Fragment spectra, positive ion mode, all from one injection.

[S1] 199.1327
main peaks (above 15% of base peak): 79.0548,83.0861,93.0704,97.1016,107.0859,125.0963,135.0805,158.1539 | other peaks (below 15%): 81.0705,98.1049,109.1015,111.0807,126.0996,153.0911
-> Ion formula C11H19O3+; adduct and structure open. Eluted at 4.0 min.
Fragment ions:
  153.0911 C9H13O2+ loss of C2H6O
  111.0807 C7H11O+ loss of C4H8O2
  109.1015 C8H13+ loss of C3H6O3
  107.0859 C8H11+ loss of C3H8O3
  97.1016 C7H13+
  93.0704 C7H9+
  83.0861 C6H11+
  81.0705 C6H9+
  79.0548 C6H7+

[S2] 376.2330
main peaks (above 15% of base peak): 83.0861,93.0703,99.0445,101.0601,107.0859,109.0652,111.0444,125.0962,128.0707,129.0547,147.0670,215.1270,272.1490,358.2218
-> Best ion formula, uncertain: C18H34NO7+. Eluted at 4.1 min.
Fragment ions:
  358.2218 C18H32NO6+ loss of H2O
  272.1490 C13H22NO5+
  215.1270 C11H19O4+
  129.0547 C6H9O3+
  128.0707 C6H10NO2+
  111.0444 C6H7O2+
  109.0652 C7H9O+
  107.0859 C8H11+
  101.0601 C5H9O2+
  99.0445 C5H7O2+
  93.0703 C7H9+
  83.0861 C6H11+

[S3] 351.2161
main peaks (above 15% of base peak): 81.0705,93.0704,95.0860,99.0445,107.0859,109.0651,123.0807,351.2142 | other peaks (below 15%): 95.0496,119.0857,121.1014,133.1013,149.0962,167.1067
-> No annotation. Eluted at 4.1 min.

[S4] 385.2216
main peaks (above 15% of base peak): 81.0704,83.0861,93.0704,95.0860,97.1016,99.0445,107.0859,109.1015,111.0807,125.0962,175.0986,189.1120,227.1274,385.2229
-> Ion formula C20H33O7+; adduct and structure open. Another ion of the same compound would help confirm this. Eluted at 4.1 min.
Fragment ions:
  385.2229 C20H33O7+ precursor
  227.1274 C12H19O4+
  189.1120 C9H17O4+
  111.0807 C7H11O+
  109.1015 C8H13+
  107.0859 C8H11+
  99.0445 C5H7O2+
  97.1016 C7H13+
  95.0860 C7H11+
  93.0704 C7H9+
  83.0861 C6H11+
  81.0704 C6H9+

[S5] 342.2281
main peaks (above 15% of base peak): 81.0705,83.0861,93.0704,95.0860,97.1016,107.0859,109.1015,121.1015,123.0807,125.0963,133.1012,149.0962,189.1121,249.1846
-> Best ion formula, uncertain: C18H32NO5+. Eluted at 4.1 min.
Fragment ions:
  249.1846 C16H25O2+ loss of C2H7NO3
  189.1121 C9H17O4+
  133.1012 C10H13+
  109.1015 C8H13+
  107.0859 C8H11+
  97.1016 C7H13+
  95.0860 C7H11+
  93.0704 C7H9+
  83.0861 C6H11+
  81.0705 C6H9+

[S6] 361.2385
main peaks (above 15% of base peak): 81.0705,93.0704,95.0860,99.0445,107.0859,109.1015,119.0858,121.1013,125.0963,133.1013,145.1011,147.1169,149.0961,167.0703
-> Ion formula C22H33O4+; adduct and structure open. Eluted at 4.1 min.
Fragment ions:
  167.0703 C9H11O3+
  147.1169 C11H15+
  145.1011 C11H13+
  133.1013 C10H13+
  119.0858 C9H11+
  109.1015 C8H13+
  107.0859 C8H11+
  99.0445 C5H7O2+
  95.0860 C7H11+
  93.0704 C7H9+
  81.0705 C6H9+

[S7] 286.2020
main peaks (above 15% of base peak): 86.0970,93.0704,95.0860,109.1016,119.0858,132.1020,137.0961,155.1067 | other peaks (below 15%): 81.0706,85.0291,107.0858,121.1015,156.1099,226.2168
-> Ion formula C15H28NO4+; adduct and structure open. Eluted at 4.2 min.
Fragment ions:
  155.1067 C9H15O2+
  137.0961 C9H13O+
  132.1020 C6H14NO2+
  119.0858 C9H11+
  109.1016 C8H13+
  107.0858 C8H11+
  95.0860 C7H11+
  93.0704 C7H9+
  86.0970 C5H12N+
  85.0291 C4H5O2+
  81.0706 C6H9+

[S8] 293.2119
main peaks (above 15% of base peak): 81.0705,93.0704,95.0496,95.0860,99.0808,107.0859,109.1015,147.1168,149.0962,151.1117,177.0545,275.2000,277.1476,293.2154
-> No confident match or formula. Eluted at 4.2 min.

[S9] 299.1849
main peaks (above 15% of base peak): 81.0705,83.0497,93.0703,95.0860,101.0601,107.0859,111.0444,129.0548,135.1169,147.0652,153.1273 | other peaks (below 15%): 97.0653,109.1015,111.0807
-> Ion formula C16H27O5+; adduct and structure open. Eluted at 4.3 min.
Fragment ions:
  153.1273 C10H17O+
  147.0652 C6H11O4+
  135.1169 C10H15+
  129.0548 C6H9O3+
  111.0807 C7H11O+
  111.0444 C6H7O2+
  109.1015 C8H13+
  107.0859 C8H11+
  101.0601 C5H9O2+
  97.0653 C6H9O+
  95.0860 C7H11+
  93.0703 C7H9+
  83.0497 C5H7O+
  81.0705 C6H9+

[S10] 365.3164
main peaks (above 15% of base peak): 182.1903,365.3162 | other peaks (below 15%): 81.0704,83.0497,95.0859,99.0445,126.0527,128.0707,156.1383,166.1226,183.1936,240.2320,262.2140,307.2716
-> Likely formula C22H40N2O2 ([M+H]+, ion C22H41N2O2+). Eluted at 4.3 min.
Candidates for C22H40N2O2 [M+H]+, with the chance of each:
  CC1(C)CC2(CC(C)(C)N1)OC1(CCCCCCCCCCC1)NC2=O 18%
  CCCCCCN1C(=O)C2(CC(C)(C)NC(C)(C)C2)OC12CCCCC2 11%
  CC1(C)CC2(CC(C)(C)N1)OC(C1CCCCCCCCCC1)NC2=O 7%
  CCCCCCCCC1CC2(C1)NC(=O)C1(CC(C)(C)NC(C)(C)C1)O2 5%
  CC1(C)NCCC2(OC3(CCCCCCCCCCC3)NC2=O)C1(C)C 4%
  none of these 55%
Fragment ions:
  365.3162 C22H41N2O2+ precursor
  240.2320 C15H30NO+
  182.1903 C12H24N+
  166.1226 C10H16NO+
  156.1383 C9H18NO+
  128.0707 C6H10NO2+
  99.0445 C5H7O2+
  83.0497 C5H7O+
  81.0704 C6H9+

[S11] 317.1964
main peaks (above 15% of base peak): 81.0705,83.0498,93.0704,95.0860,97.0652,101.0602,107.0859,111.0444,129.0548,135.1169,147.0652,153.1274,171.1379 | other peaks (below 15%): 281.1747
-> Likely formula C16H28O6 ([M+H]+, ion C16H29O6+). Eluted at 4.3 min.
Fragment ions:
  281.1747 C16H25O4+ loss of 2 H2O
  171.1379 C10H19O2+
  153.1274 C10H17O+
  147.0652 C6H11O4+
  135.1169 C10H15+
  129.0548 C6H9O3+
  111.0444 C6H7O2+
  107.0859 C8H11+
  101.0602 C5H9O2+
  97.0652 C6H9O+
  95.0860 C7H11+
  93.0704 C7H9+
  83.0498 C5H7O+
  81.0705 C6H9+

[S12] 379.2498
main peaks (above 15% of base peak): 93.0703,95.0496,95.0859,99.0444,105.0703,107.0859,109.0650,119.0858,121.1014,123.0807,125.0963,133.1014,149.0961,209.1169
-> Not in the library, but it fragments like 5-(1,2,4a,5-tetramethyl-7-oxo-3,4,8,8a-tetrahydro-2H-naphthalen-1-yl)-3-methylpentanoic acid (CC1=CC(=O)CC2C1(C)CCC(C)C2(C)CCC(C)CC(=O)O) offset by +58.0055 = +C2H2O2. 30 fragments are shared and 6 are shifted. That gives C22H34O5 ([M+H]+). Treat the relationship as a lead only. Eluted at 4.3 min.
Fragment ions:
  209.1169 C12H17O3+
  133.1014 C10H13+
  119.0858 C9H11+
  109.0650 C7H9O+
  107.0859 C8H11+
  105.0703 C8H9+
  99.0444 C5H7O2+
  95.0859 C7H11+
  95.0496 C6H7O+
  93.0703 C7H9+

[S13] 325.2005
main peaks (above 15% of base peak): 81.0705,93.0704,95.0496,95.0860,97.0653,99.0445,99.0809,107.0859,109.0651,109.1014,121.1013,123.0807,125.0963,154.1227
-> Ion formula C18H29O5+; adduct and structure open. Eluted at 4.4 min.
Fragment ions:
  109.1014 C8H13+
  109.0651 C7H9O+
  107.0859 C8H11+
  99.0809 C6H11O+
  99.0445 C5H7O2+
  97.0653 C6H9O+
  95.0860 C7H11+
  95.0496 C6H7O+
  93.0704 C7H9+
  81.0705 C6H9+

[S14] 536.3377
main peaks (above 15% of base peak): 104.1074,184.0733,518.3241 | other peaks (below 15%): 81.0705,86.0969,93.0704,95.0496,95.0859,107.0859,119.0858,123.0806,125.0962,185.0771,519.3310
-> Ion formula C26H51NO8P+; adduct and structure open. Eluted at 4.4 min.
Fragment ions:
  518.3241 C26H49NO7P+ loss of H2O
  184.0733 C5H15NO4P+
  119.0858 C9H11+
  107.0859 C8H11+
  104.1074 C5H14NO+
  95.0859 C7H11+
  95.0496 C6H7O+
  93.0704 C7H9+
  86.0969 C5H12N+
  81.0705 C6H9+

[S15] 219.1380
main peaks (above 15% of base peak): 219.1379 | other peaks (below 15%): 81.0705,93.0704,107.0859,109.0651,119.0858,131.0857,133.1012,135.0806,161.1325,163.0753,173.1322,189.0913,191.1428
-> Ion formula C14H19O2+; adduct and structure open. Eluted at 4.4 min.
Fragment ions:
  219.1379 C14H19O2+ precursor
  191.1428 C13H19O+ loss of CO
  189.0913 C12H13O2+ loss of C2H6
  173.1322 C13H17+ loss of CH2O2
  163.0753 C10H11O2+ loss of C4H8
  161.1325 C12H17+ loss of C2H2O2
  133.1012 C10H13+ loss of C4H6O2
  131.0857 C10H11+ loss of C4H8O2
  119.0858 C9H11+
  109.0651 C7H9O+
  107.0859 C8H11+
  93.0704 C7H9+
  81.0705 C6H9+

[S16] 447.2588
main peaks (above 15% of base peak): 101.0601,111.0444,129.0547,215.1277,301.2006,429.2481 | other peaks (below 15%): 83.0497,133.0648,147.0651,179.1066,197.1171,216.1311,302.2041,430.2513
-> Likely formula C22H38O9 ([M+H]+, ion C22H39O9+). Likely class: Carboxylic acids and derivatives. Eluted at 4.4 min.
Fragment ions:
  429.2481 C22H37O8+ loss of H2O
  301.2006 C16H29O5+
  215.1277 C11H19O4+
  197.1171 C11H17O3+
  147.0651 C6H11O4+
  133.0648 C9H9O+
  129.0547 C6H9O3+
  111.0444 C6H7O2+
  101.0601 C5H9O2+
  83.0497 C5H7O+

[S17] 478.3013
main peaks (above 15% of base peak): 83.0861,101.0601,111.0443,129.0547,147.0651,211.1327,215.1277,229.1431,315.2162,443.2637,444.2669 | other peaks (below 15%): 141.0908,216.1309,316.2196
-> Likely formula C23H40O9 ([M+NH4]+, ion C23H44NO9+). Eluted at 4.5 min.
Fragment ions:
  443.2637 C23H39O8+ loss of H2O + NH3
  315.2162 C17H31O5+
  229.1431 C12H21O4+
  215.1277 C11H19O4+
  211.1327 C12H19O3+
  147.0651 C6H11O4+
  141.0908 C8H13O2+
  129.0547 C6H9O3+
  111.0443 C6H7O2+
  101.0601 C5H9O2+
  83.0861 C6H11+

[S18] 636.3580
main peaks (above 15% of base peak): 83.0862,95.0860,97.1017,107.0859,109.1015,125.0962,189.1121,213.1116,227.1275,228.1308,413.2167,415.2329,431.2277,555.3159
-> Likely formula C30H50O13 ([M+NH4]+, ion C30H54NO13+). Eluted at 4.5 min.
Fragment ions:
  555.3159 C29H47O10+ loss of CH7NO3
  431.2277 C21H35O9+
  415.2329 C21H35O8+
  413.2167 C21H33O8+
  227.1275 C12H19O4+
  213.1116 C11H17O4+
  189.1121 C9H17O4+
  109.1015 C8H13+
  107.0859 C8H11+
  97.1017 C7H13+
  95.0860 C7H11+
  83.0862 C6H11+

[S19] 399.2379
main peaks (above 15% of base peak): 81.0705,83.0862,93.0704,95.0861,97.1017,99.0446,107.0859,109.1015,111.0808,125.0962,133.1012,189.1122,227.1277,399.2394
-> Ion formula C21H35O7+; adduct and structure open. Eluted at 4.6 min.
Fragment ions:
  399.2394 C21H35O7+ precursor
  227.1277 C12H19O4+
  189.1122 C9H17O4+
  133.1012 C10H13+
  111.0808 C7H11O+
  109.1015 C8H13+
  107.0859 C8H11+
  99.0446 C5H7O2+
  97.1017 C7H13+
  95.0861 C7H11+
  93.0704 C7H9+
  83.0862 C6H11+
  81.0705 C6H9+

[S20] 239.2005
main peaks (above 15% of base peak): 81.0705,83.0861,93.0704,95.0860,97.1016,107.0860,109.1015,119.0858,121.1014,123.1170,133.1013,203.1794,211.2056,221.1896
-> Ion formula C15H27O2+; adduct and structure open. Eluted at 4.6 min.
Fragment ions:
  221.1896 C15H25O+ loss of H2O
  211.2056 C14H27O+ loss of CO
  203.1794 C15H23+ loss of 2 H2O
  123.1170 C9H15+
  119.0858 C9H11+
  109.1015 C8H13+
  107.0860 C8H11+
  97.1016 C7H13+
  95.0860 C7H11+
  93.0704 C7H9+
  83.0861 C6H11+
  81.0705 C6H9+

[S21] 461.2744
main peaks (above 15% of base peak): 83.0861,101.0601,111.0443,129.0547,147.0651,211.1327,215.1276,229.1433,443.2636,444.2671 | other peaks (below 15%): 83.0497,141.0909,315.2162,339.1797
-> Likely formula C23H40O9 ([M+H]+, ion C23H41O9+). Eluted at 4.6 min.
Fragment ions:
  443.2636 C23H39O8+ loss of H2O
  315.2162 C17H31O5+
  229.1433 C12H21O4+
  215.1276 C11H19O4+
  211.1327 C12H19O3+
  147.0651 C6H11O4+
  141.0909 C8H13O2+
  129.0547 C6H9O3+
  111.0443 C6H7O2+
  101.0601 C5H9O2+
  83.0861 C6H11+
  83.0497 C5H7O+

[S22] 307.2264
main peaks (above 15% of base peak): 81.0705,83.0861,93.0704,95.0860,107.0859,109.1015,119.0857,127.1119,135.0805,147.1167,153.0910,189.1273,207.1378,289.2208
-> Likely formula C19H30O3 ([M+H]+, ion C19H31O3+). Eluted at 4.7 min.
Fragment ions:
  207.1378 C13H19O2+
  189.1273 C13H17O+
  153.0910 C9H13O2+
  147.1167 C11H15+
  127.1119 C8H15O+
  119.0857 C9H11+
  109.1015 C8H13+
  107.0859 C8H11+
  95.0860 C7H11+
  93.0704 C7H9+
  83.0861 C6H11+
  81.0705 C6H9+

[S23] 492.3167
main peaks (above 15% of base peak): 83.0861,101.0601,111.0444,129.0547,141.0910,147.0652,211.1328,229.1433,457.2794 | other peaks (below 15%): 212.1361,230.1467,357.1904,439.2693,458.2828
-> Likely formula C24H42O9 ([M+NH4]+, ion C24H46NO9+). Eluted at 4.7 min.
Candidates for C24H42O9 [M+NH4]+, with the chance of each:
  O=C(O)CCCCC(=O)OCCCCCCOC(=O)CCCCC(=O)OCCCCCCO (in silico) 15%
  none of these 85%
Fragment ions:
  457.2794 C24H41O8+ loss of H2O + NH3
  439.2693 C24H39O7+ loss of 2 H2O + NH3
  229.1433 C12H21O4+
  211.1328 C12H19O3+
  147.0652 C6H11O4+
  141.0910 C8H13O2+
  129.0547 C6H9O3+
  111.0444 C6H7O2+
  101.0601 C5H9O2+
  83.0861 C6H11+

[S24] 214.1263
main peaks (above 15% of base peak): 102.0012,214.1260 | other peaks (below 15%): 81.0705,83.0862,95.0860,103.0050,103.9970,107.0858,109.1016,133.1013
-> [M+H]+ of C11H19NOS: Octhilinone, CCCCCCCCn1sccc1=O. Eluted at 4.7 min.
Candidates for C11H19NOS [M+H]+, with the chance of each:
  Octhilinone, CCCCCCCCn1sccc1=O 91%
  none of these 9%
Fragment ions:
  214.1260 C11H20NOS+ precursor
  102.0012 C3H4NOS+
  95.0860 C7H11+

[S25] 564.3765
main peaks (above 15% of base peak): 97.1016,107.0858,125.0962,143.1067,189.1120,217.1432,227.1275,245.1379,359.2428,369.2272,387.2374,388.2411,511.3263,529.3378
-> Likely formula C28H50O10 ([M+NH4]+, ion C28H54NO10+). Eluted at 4.7 min.
Fragment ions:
  529.3378 C28H49O9+ loss of H2O + NH3
  511.3263 C28H47O8+ loss of 2 H2O + NH3
  387.2374 C20H35O7+
  359.2428 C19H35O6+
  245.1379 C12H21O5+
  227.1275 C12H19O4+
  217.1432 C11H21O4+
  189.1120 C9H17O4+
  143.1067 C8H15O2+
  107.0858 C8H11+
  97.1016 C7H13+

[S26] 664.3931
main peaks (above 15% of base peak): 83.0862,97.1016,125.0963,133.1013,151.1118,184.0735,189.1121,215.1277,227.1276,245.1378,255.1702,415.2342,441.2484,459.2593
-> Likely formula C32H54O13 ([M+NH4]+, ion C32H58NO13+). Eluted at 4.7 min.
Fragment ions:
  459.2593 C23H39O9+
  441.2484 C23H37O8+
  415.2342 C21H35O8+
  245.1378 C12H21O5+
  227.1276 C12H19O4+
  215.1277 C11H19O4+
  189.1121 C9H17O4+
  184.0735 C9H12O4+•
  151.1118 C10H15O+
  133.1013 C10H13+
  97.1016 C7H13+
  83.0862 C6H11+

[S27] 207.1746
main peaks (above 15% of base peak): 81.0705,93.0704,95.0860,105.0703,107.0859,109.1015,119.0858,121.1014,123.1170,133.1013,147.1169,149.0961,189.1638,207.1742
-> Ion formula C14H23O+; adduct and structure open. Eluted at 4.8 min.
Fragment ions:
  207.1742 C14H23O+ precursor
  189.1638 C14H21+ loss of H2O
  147.1169 C11H15+ loss of C3H8O
  133.1013 C10H13+ loss of C4H10O
  123.1170 C9H15+ loss of C5H8O
  119.0858 C9H11+ loss of C5H12O
  109.1015 C8H13+ loss of C6H10O
  107.0859 C8H11+
  105.0703 C8H9+
  95.0860 C7H11+
  93.0704 C7H9+
  81.0705 C6H9+

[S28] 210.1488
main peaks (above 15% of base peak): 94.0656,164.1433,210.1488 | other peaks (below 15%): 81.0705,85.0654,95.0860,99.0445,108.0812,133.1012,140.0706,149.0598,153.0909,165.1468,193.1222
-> Ion formula C12H20NO2+; adduct and structure open. Eluted at 4.8 min.
Fragment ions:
  210.1488 C12H20NO2+ precursor
  193.1222 C12H17O2+ loss of NH3
  164.1433 C11H18N+ loss of CH2O2
  153.0909 C9H13O2+ loss of C3H7N
  140.0706 C7H10NO2+ loss of C5H10
  133.1012 C10H13+ loss of C2H7NO2
  108.0812 C7H10N+
  99.0445 C5H7O2+
  95.0860 C7H11+
  94.0656 C6H8N+
  85.0654 C5H9O+
  81.0705 C6H9+

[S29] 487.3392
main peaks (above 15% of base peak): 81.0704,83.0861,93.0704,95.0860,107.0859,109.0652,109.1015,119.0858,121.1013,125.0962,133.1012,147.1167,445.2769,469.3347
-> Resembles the [M+H]+ spectrum of 11-Keto-beta-boswellic acid (CC1CCC2(C)CCC3(C)C(=CC(=O)C4C5(C)CCC(O)C(C)(C(=O)O)C5CCC43C)C2C1C, m/z 471.3469); the precursor differs by +O. 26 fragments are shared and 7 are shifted. Formula C30H46O5, [M+H]+. Treat the relationship as a lead only. Eluted at 4.8 min.
Fragment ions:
  147.1167 C11H15+
  133.1012 C10H13+
  119.0858 C9H11+
  109.1015 C8H13+
  109.0652 C7H9O+
  107.0859 C8H11+
  95.0860 C7H11+
  93.0704 C7H9+
  83.0861 C6H11+
  81.0704 C6H9+

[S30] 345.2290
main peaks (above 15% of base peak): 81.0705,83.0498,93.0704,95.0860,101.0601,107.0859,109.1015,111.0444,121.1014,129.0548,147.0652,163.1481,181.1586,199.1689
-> Likely formula C18H32O6 ([M+H]+, ion C18H33O6+). Eluted at 4.9 min.
Candidates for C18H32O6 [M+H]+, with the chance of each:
  O=C(O)CCCCCCCCCCCOC(=O)CCCCC(=O)O (in silico) 12%
  none of these 88%
Fragment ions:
  199.1689 C12H23O2+
  181.1586 C12H21O+
  163.1481 C12H19+
  147.0652 C6H11O4+
  129.0548 C6H9O3+
  111.0444 C6H7O2+
  109.1015 C8H13+
  107.0859 C8H11+
  101.0601 C5H9O2+
  95.0860 C7H11+
  93.0704 C7H9+
  83.0498 C5H7O+
  81.0705 C6H9+

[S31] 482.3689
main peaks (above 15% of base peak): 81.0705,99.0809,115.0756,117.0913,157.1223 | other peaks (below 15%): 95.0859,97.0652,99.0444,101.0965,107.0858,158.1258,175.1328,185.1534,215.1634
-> Likely formula C24H48O8 ([M+NH4]+, ion C24H52NO8+). Eluted at 4.9 min.
Fragment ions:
  185.1534 C11H21O2+
  175.1328 C9H19O3+
  157.1223 C9H17O2+
  117.0913 C6H13O2+
  115.0756 C6H11O2+
  107.0858 C8H11+
  101.0965 C6H13O+
  99.0809 C6H11O+
  99.0444 C5H7O2+
  97.0652 C6H9O+
  95.0859 C7H11+
  81.0705 C6H9+

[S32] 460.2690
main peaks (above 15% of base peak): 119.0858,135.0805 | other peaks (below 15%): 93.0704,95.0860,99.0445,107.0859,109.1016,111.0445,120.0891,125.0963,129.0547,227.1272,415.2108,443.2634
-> Formula only (level 4): C25H35N5O2, [M+Na]+. Eluted at 4.9 min.
Fragment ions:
  415.2108 C23H28N4NaO2+ loss of C2H7N
  227.1272 C11H16N4Na+
  119.0858 C9H11+
  111.0445 C6H7O2+
  109.1016 C8H13+
  107.0859 C8H11+
  99.0445 C5H7O2+
  95.0860 C7H11+
  93.0704 C7H9+

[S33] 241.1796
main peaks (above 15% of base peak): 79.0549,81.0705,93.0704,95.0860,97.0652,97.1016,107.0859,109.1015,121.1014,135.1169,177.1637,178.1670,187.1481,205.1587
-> Ion formula C14H25O3+; adduct and structure open. Eluted at 5.0 min.
Fragment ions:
  205.1587 C14H21O+ loss of 2 H2O
  187.1481 C14H19+ loss of 3 H2O
  177.1637 C13H21+ loss of CH2O2 + H2O
  135.1169 C10H15+
  109.1015 C8H13+
  107.0859 C8H11+
  97.1016 C7H13+
  97.0652 C6H9O+
  95.0860 C7H11+
  93.0704 C7H9+
  81.0705 C6H9+
  79.0549 C6H7+

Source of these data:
Source given for the study: environmental samples
Acquired on: Q Exactive
Preparation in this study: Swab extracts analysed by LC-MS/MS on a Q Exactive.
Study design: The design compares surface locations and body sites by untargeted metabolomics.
Sample metadata: material: car surface swab
Project: MS Human habitat Group 3
Repository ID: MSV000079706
